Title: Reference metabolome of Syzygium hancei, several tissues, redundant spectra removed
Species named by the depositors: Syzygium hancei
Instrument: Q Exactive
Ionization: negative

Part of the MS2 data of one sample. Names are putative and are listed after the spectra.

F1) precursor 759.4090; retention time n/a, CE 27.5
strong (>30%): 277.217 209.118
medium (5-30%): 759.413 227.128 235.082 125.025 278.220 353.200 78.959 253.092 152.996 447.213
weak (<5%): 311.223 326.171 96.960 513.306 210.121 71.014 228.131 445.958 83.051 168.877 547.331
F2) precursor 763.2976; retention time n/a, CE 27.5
strong (>30%): 343.119 [C19H19O6-] 313.108 [C18H17O5-] 165.056 [C9H9O3-] 150.032 [C8H6O3-•] 298.085 [C17H14O5-•] 61.988 240.043 [C14H8O4-•] 295.061 [C17H11O5-] 195.066 [C10H11O4-] 359.150 [C20H23O6-]
medium (5-30%): 88.988 [C2HO4-] 325.107 310.085 [C18H14O5-•] 371.150 344.125 373.130 [C20H21O7-] 207.066 [C11H11O4-] 283.062 [C16H11O5-] 267.066 [C16H11O4-] 301.000 149.025 [C8H5O3-] 341.103 [C19H17O6-] 164.048 [C9H8O3-•] 745.286 [C41H45O13- (loss of H2O)] 255.065 733.291 163.040 [C9H7O3-] 549.214 [C31H33O9-] 116.929 96.960 237.076 [C12H13O5-] 299.090 209.118 [C12H17O3-] 355.117 122.037 171.103 [C9H15O3-]
F3) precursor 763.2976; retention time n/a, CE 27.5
strong (>30%): 343.119 [C19H19O6-] 313.108 [C18H17O5-] 165.056 [C9H9O3-] 150.032 [C8H6O3-•] 298.085 [C17H14O5-•] 61.988 240.043 [C14H8O4-•] 295.061 [C17H11O5-] 195.066 [C10H11O4-] 359.150 [C20H23O6-]
medium (5-30%): 88.988 [C2HO4-] 325.107 310.085 [C18H14O5-•] 371.150 344.125 373.130 [C20H21O7-] 207.066 [C11H11O4-] 283.062 [C16H11O5-] 267.066 [C16H11O4-] 301.000 149.025 [C8H5O3-] 341.103 [C19H17O6-] 164.048 [C9H8O3-•] 745.286 [C41H45O13- (loss of H2O)] 255.065 733.291 163.040 [C9H7O3-] 549.214 [C31H33O9-] 116.929 96.960 237.076 [C12H13O5-] 299.090 209.118 [C12H17O3-] 355.117 122.037 171.103 [C9H15O3-]
F4) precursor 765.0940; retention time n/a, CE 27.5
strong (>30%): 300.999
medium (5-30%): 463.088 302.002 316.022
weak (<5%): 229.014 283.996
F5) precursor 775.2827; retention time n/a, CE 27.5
strong (>30%): 165.056 [C9H9O3-] 150.032 [C8H6O3-•] 96.960 565.208 [C31H33O10-] 291.091 195.066 [C10H11O4-] 417.155 [C22H25O8-] 613.229 [C32H37O12-] 181.051 [C9H9O4-] 166.027 [C8H6O4-•]
medium (5-30%): 149.024 [C8H5O3-] 566.209 137.024 [C7H5O3-] 122.037 [C7H6O2-•] 151.004 125.025 [C6H5O3-] 387.149 614.233 169.014 [C7H5O5-] 121.030 [C7H5O2-] 205.050 [C11H9O4-] 220.074 418.158 151.038 292.094 109.029 [C6H5O2-] 152.048 164.048
weak (<5%): 180.043 402.131 123.009 166.059 196.070 93.035 [C6H5O-] 535.165 387.106
F6) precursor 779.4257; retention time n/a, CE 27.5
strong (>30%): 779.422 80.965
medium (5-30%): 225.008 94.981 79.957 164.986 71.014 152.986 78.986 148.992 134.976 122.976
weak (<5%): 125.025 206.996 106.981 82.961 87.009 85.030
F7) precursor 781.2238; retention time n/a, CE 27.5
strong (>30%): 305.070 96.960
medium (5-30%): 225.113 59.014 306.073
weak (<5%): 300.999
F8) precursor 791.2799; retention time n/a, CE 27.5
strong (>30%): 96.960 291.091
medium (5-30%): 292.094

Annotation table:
F1 (759.4090): No confident match or formula.
F2 (763.2976): The ion is C41H47O14-. (p = 0.99)
F3 (763.2976): The ion is C41H47O14-.
F4 (765.0940): Ion C35H25O20-, likely [M-H]- of C35H26O20; structure open. Likely class: Tannins. (p = 0.94)
F5 (775.2827): Ion C38H47O17-, likely [M-H]- of C38H48O17; structure open. Likely class: Lignan glycosides.
F6 (779.4257): No confident match or formula.
F7 (781.2238): No confident match or formula.
F8 (791.2799): Unknown.
